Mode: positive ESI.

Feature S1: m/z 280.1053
• 113.024(7) <C5H5O3+>
• 120.081(5) <C8H10N+>
• 134.081(2)
• 136.062(25) <C5H6N5+>
• 147.092(12) <C9H11N2+>
• 149.023(7) <C8H5O3+>
• 188.057(61) <C8H6N5O+>
• 189.061(4)
• 206.067(11) <C8H8N5O2+>
• 220.083(34) <C9H10N5O2+>
• 221.087(2)
• 247.108(2)
• 248.078(11) <C10H10N5O3+>
• 261.123(2)
• 262.108(5)
• 278.139(8)
• 278.175(10)
• 280.104(100) <precursor>
Call: Likely formula C11H13N5O4 ([M+H]+, ion C11H14N5O4+). Retention time: 211 s.

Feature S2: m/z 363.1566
• 191.082(2)
• 229.098(2)
• 257.093(4) <C14H13N2O3+>
• 271.109(2)
• 281.092(2)
• 299.103(1)
• 303.134(27) <C16H19N2O4+>
• 304.138(4)
• 313.119(2)
• 331.129(100) <C17H19N2O5+>
• 332.132(17)
• 333.108(2)
• 333.136(2)
• 345.148(2)
• 347.126(2)
• 361.142(2)
• 361.176(3)
• 363.155(69) <precursor>
Call: Likely formula C18H22N2O6 ([M+H]+, ion C18H23N2O6+). Retention time: 217 s.

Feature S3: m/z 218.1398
• 98.061(4)
• 99.045(16) <C5H7O2+>
• 116.071(5)
• 123.081(6) <C8H11O+>
• 127.076(4) <C7H11O2+>
• 137.096(5) <C9H13O+>
• 144.066(15)
• 147.081(4)
• 155.107(10) <C9H15O2+>
• 158.081(26) <C7H12NO3+>
• 165.091(21) <C10H13O2+>
• 173.096(4)
• 175.087(5)
• 183.102(100) <C10H15O3+>
• 184.105(10)
• 188.057(7)
• 216.102(5)
• 216.138(4)
Call: The ion is C10H20NO4+. Retention time: 211 s.

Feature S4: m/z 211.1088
• 86.097(9) <C5H12N+>
• 107.061(10) <C6H7N2+>
• 124.040(7) <C6H6NO2+>
• 135.055(74) <C7H7N2O+>
• 138.055(100) <C7H8NO2+>
• 138.128(12)
• 140.071(7) <C7H10NO2+>
• 151.076(11) <C9H11O2+>
• 152.071(9) <C8H10NO2+>
• 153.055(8) <C8H9O3+>
• 167.082(43) <C8H11N2O2+>
• 178.086(13)
• 179.082(24) <C9H11N2O2+>
• 182.081(7) <C9H12NO3+>
• 193.098(7) <C10H13N2O2+>
• 194.081(8) <C10H12NO3+>
• 209.129(7)
• 211.110(15) <precursor>
Call: The ion is C10H15N2O3+. Retention time: 212 s.

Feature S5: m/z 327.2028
• 87.045(3)
• 88.040(3)
• 89.060(100) <C4H9O2+>
• 90.064(4)
• 133.086(65) <C6H13O3+>
• 134.089(3)
• 177.112(15) <C8H17O4+>
• 195.123(1)
• 221.139(2)
• 225.105(2)
• 239.150(2)
• 283.176(3)
• 284.179(2)
• 308.113(2)
• 308.148(1)
• 310.127(2)
• 325.175(3)
• 327.202(18) <precursor>
Call: The ion is C14H31O8+. Class: Organooxygen compounds. Retention time: 210 s.

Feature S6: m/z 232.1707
• 86.097(1) <C5H12N+>
• 134.097(2) <C9H12N+>
• 149.060(2)
• 158.097(4) <C11H12N+>
• 159.080(1) <C11H11O+>
• 172.087(1)
• 172.112(9) <C12H14N+>
• 173.097(2) <C12H13O+>
• 185.096(1)
• 186.128(10) <C13H16N+>
• 187.076(1)
• 187.112(1) <C13H15O+>
• 187.131(2)
• 199.097(2)
• 214.159(17) <C15H20N+>
• 215.082(2)
• 215.163(3)
• 232.170(100) <precursor>
Call: Likely formula C15H21NO ([M+H]+, ion C15H22NO+). Retention time: 222 s.

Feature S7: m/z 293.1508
• 124.076(6) <C7H10NO+>
• 206.081(10) <C11H12NO3+>
• 232.097(8) <C13H14NO3+>
• 232.133(6) <C14H18NO2+>
• 233.128(5) <C13H17N2O2+>
• 234.112(6) <C13H16NO3+>
• 248.128(6) <C14H18NO3+>
• 261.087(8)
• 261.123(9) <C14H17N2O3+>
• 262.107(6) <C14H16NO4+>
• 274.107(9)
• 274.142(7)
• 275.139(15) <C15H19N2O3+>
• 276.086(7)
• 276.123(15) <C15H18NO4+>
• 291.134(10)
• 291.169(10)
• 293.149(100) <precursor>
Call: The ion is C15H21N2O4+. Retention time: 217 s.

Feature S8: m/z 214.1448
• 69.071(12) <C5H9+>
• 86.097(5) <C5H12N+>
• 96.081(9) <C6H10N+>
• 97.065(4) <C6H9O+>
• 115.123(4)
• 129.091(9) <C7H13O2+>
• 137.060(4) <C8H9O2+>
• 153.055(7)
• 154.086(5) <C8H12NO2+>
• 169.086(6) <C9H13O3+>
• 169.101(3)
• 177.091(4)
• 185.096(4)
• 186.092(5)
• 187.076(3)
• 196.133(6) <C11H18NO2+>
• 212.165(7)
• 214.144(100) <precursor>
Call: The ion is C11H20NO3+. Retention time: 218 s.

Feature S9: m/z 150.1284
• 91.055(100) <C7H7+>
• 92.058(9)
• 119.086(61) <C9H11+>
• 120.089(8)
• 121.029(3)
• 121.065(1)
• 150.128(71) <precursor>
Call: The ion is C10H16N+. Class: Benzene and substituted derivatives. Retention time: 221 s.

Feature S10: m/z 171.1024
• 70.066(3)
• 83.050(2)
• 95.050(100) <C6H7O+>
• 96.053(6)
• 97.029(2)
• 109.065(3)
• 110.060(3)
• 111.008(2)
• 111.044(11) <C6H7O2+>
• 112.076(9)
• 128.951(6)
• 130.967(2)
• 139.039(3)
• 140.071(4)
• 143.086(2)
• 153.091(10) <C9H13O2+>
• 169.050(2)
• 171.102(2) <precursor>
Call: Likely formula C9H14O3 ([M+H]+, ion C9H15O3+). Retention time: 215 s.
Possible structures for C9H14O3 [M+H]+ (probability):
1,2-dihydroxynona-5,7-dien-4-one, CC=CC=CC(=O)CC(O)CO: 0.08
3-hydroxypropyl (2E,4E)-hexa-2,4-dienoate, CC=CC=CC(=O)OCCCO: 0.04
none of these: 0.88

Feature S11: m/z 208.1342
• 58.066(2) <C3H8N+>
• 119.086(2) <C9H11+>
• 135.081(2) <C9H11O+>
• 147.080(3) <C10H11O+>
• 148.076(7) <C9H10NO+>
• 148.112(3) <C10H14N+>
• 149.060(3) <C9H9O2+>
• 163.075(3) <C10H11O2+>
• 176.070(3)
• 176.107(9) <C11H14NO+>
• 178.086(3) <C10H12NO2+>
• 189.102(2)
• 190.123(8) <C12H16NO+>
• 191.070(2)
• 191.081(6)
• 206.118(6)
• 206.154(6)
• 208.133(100) <precursor>
Call: The ion is C12H18NO2+. Retention time: 221 s.

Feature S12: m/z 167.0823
• 80.050(2)
• 84.960(3)
• 93.070(1)
• 107.061(17) <C6H7N2+>
• 108.045(2)
• 108.069(3)
• 109.065(2)
• 121.101(2)
• 123.081(2)
• 135.055(100) <C7H7N2O+>
• 136.059(7)
• 137.096(3)
• 147.081(1)
• 149.096(1)
• 150.055(1)
• 153.066(2)
• 165.091(2)
• 167.082(15) <precursor>
Call: Likely formula C8H10N2O2 ([M+H]+, ion C8H11N2O2+). Retention time: 212 s.

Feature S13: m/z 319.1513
• 84.045(26) <C4H6NO+>
• 86.097(5) <C5H12N+>
• 98.061(49) <C5H8NO+>
• 116.071(20) <C5H10NO2+>
• 144.066(35) <C6H10NO3+>
• 176.092(15) <C7H14NO4+>
• 195.077(8)
• 227.103(8) <C10H15N2O4+>
• 241.119(23) <C11H17N2O4+>
• 255.098(20) <C11H15N2O5+>
• 269.114(17) <C12H17N2O5+>
• 287.123(11) <C12H19N2O6+>
• 289.119(5)
• 301.139(100) <C13H21N2O6+>
• 302.141(16)
• 303.134(9)
• 317.151(9)
• 317.187(7)
Call: Likely formula C13H22N2O7 ([M+H]+, ion C13H23N2O7+). Class: Carboxylic acids and derivatives. Retention time: 208 s.
Possible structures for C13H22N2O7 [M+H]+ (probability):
COC(=O)CCC(N)C(=O)NC(CCC(=O)OC)C(=O)OC: 0.27
COC(=O)CCC(NC(=O)CCC(N)C(=O)OC)C(=O)OC: 0.06
none of these: 0.67

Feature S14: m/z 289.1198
• 86.097(5) <C5H12N+>
• 137.060(5) <C8H9O2+>
• 138.055(4) <C7H8NO2+>
• 142.086(4) <C7H12NO2+>
• 201.091(4) <C13H13O2+>
• 231.113(6) <C13H15N2O2+>
• 243.101(4)
• 244.096(4)
• 245.129(10) <C14H17N2O2+>
• 257.128(4)
• 259.109(4) <C14H15N2O3+>
• 271.108(26) <C15H15N2O3+>
• 272.111(4)
• 273.087(5) <C14H13N2O4+>
• 273.124(5)
• 287.139(8)
• 287.177(4)
• 289.119(100) <precursor>
Call: Ion formula probably C15H17N2O4+. Retention time: 203 s.

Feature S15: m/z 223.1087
• 88.040(16) <C3H6NO2+>
• 94.066(36) <C6H8N+>
• 102.055(26) <C4H8NO2+>
• 113.024(43) <C5H5O3+>
• 120.081(37) <C8H10N+>
• 136.076(100) <C8H10NO+>
• 146.060(44) <C9H8NO+>
• 149.024(25) <C8H5O3+>
• 164.071(25) <C9H10NO2+>
• 174.055(33) <C10H8NO2+>
• 180.102(16) <C10H14NO2+>
• 190.087(20)
• 192.102(22)
• 204.102(57)
• 206.081(56) <C11H12NO3+>
• 206.118(30)
• 221.128(36)
• 223.108(49) <precursor>
Call: Likely formula C11H14N2O3 ([M+H]+, ion C11H15N2O3+). Retention time: 207 s.

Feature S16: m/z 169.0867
• 81.034(7) <C5H5O+>
• 81.071(8) <C6H9+>
• 99.045(9) <C5H7O2+>
• 109.029(10) <C6H5O2+>
• 109.065(19) <C7H9O+>
• 110.060(13)
• 111.044(8) <C6H7O2+>
• 113.024(15) <C5H5O3+>
• 123.081(18) <C8H11O+>
• 127.076(87) <C7H11O2+>
• 128.079(6)
• 128.951(13)
• 129.055(13) <C6H9O3+>
• 138.055(7)
• 141.055(14) <C7H9O3+>
• 141.091(22) <C8H13O2+>
• 151.076(35) <C9H11O2+>
• 169.086(100) <precursor>
Call: Likely formula C9H12O3 ([M+H]+, ion C9H13O3+). Retention time: 208 s.
Possible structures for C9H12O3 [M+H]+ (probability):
3-methyl-4,7-dioxooct-2-enal, CC(=O)CCC(=O)C(C)=CC=O: 0.06
3-acetyl-4-methylhex-3-ene-2,5-dione, CC(=O)C(C)=C(C(C)=O)C(C)=O: 0.05
4-acetylhept-3-ene-2,6-dione, CC(=O)C=C(CC(C)=O)C(C)=O: 0.04
CC(=O)C1=C(C)OC2OCCC12: 0.04
none of these: 0.81

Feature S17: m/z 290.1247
• 84.045(10) <C4H6NO+>
• 86.097(4) <C5H12N+>
• 96.045(5) <C5H6NO+>
• 98.061(6) <C5H8NO+>
• 126.055(27) <C6H8NO2+>
• 138.055(100) <C7H8NO2+>
• 139.058(7)
• 144.066(23) <C6H10NO3+>
• 168.066(20) <C8H10NO3+>
• 186.076(17) <C8H12NO4+>
• 245.129(5)
• 259.108(4)
• 273.124(6)
• 274.107(5)
• 278.102(6)
• 288.159(17)
• 288.196(6)
• 290.122(8) <precursor>
Call: The ion is C12H20NO7+. Class: Organooxygen compounds. Retention time: 208 s.
Possible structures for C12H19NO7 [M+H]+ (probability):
C=C(C)C(=O)OC1OC(CO)C(O)C(O)C1NC(C)=O: 0.13
CC(=O)N(C(=O)C1CC1)C1C(O)OC(CO)C(O)C1O (in silico): 0.04
C=C(C)C(=O)OCC1OC(O)C(NC(C)=O)C(O)C1O: 0.03
none of these: 0.80

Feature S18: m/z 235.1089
• 120.081(51) <C8H10N+>
• 130.065(10) <C9H8N+>
• 132.045(5) <C8H6NO+>
• 157.076(7) <C10H9N2+>
• 158.060(23) <C10H8NO+>
• 159.065(10)
• 175.087(100) <C10H11N2O+>
• 176.090(10)
• 186.055(4)
• 190.123(3)
• 205.097(3)
• 217.097(11) <C12H13N2O2+>
• 217.134(6)
• 218.081(10) <C12H12NO3+>
• 218.118(4)
• 233.129(6)
• 233.163(5)
• 235.108(58) <precursor>
Call: The ion is C12H15N2O3+. Retention time: 202 s.

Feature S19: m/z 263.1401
• 72.082(4) <C4H10N+>
• 161.071(1) <C9H9N2O+>
• 176.107(1) <C11H14NO+>
• 202.123(1) <C13H16NO+>
• 203.081(1) <C11H11N2O2+>
• 203.118(2) <C12H15N2O+>
• 204.102(1) <C12H14NO2+>
• 218.118(1) <C13H16NO2+>
• 231.113(10) <C13H15N2O2+>
• 232.097(2) <C13H14NO3+>
• 232.116(2)
• 245.092(1)
• 245.129(2) <C14H17N2O2+>
• 246.113(5) <C14H16NO3+>
• 247.107(2) <C13H15N2O3+>
• 261.124(3)
• 261.157(1)
• 263.139(100) <precursor>
Call: The ion is C14H19N2O3+. Retention time: 208 s.

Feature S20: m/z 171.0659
• 89.072(4)
• 95.050(10) <C6H7O+>
• 97.029(100) <C5H5O2+>
• 98.032(5)
• 109.065(7) <C7H9O+>
• 110.060(12)
• 111.044(12) <C6H7O2+>
• 128.071(5)
• 128.951(12)
• 130.967(5)
• 139.039(9) <C7H7O3+>
• 143.086(5)
• 148.977(4)
• 157.050(39) <C7H9O4+>
• 169.050(15)
• 169.086(4)
• 169.101(5)
• 171.065(16) <precursor>
Call: The ion is C8H11O4+. Retention time: 221 s.

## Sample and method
Listed for the study as a whole: Synechococcus, environmental samples
Instrument: Q Exactive HF-X
Preparation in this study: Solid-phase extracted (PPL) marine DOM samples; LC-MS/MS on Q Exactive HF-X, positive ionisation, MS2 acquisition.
Method: positive mode, MS2, Q Exactive HF-X
Dataset: DOM Interlab-LCMS 2021 - lab 18
MassIVE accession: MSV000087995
